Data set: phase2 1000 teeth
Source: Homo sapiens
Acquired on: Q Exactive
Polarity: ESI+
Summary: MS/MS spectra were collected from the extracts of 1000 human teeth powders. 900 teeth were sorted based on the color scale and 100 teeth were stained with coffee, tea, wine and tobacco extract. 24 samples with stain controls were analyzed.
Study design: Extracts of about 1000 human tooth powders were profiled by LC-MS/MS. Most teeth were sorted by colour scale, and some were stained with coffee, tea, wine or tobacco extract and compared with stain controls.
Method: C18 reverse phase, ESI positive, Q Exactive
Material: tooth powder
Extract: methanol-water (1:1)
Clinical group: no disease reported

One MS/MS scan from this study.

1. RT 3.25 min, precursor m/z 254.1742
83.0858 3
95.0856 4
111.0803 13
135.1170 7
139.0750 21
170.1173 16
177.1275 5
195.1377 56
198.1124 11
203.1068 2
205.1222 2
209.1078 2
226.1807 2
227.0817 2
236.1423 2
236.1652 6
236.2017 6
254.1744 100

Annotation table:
1 (254.1742): Fragments: 195.1377 C12H19O2+, 170.1173 C9H16NO2+, 139.0750 C8H11O2+, 111.0803 C7H11O+. Composition C14H24NO3+; not identified further. Confidence 0.99.
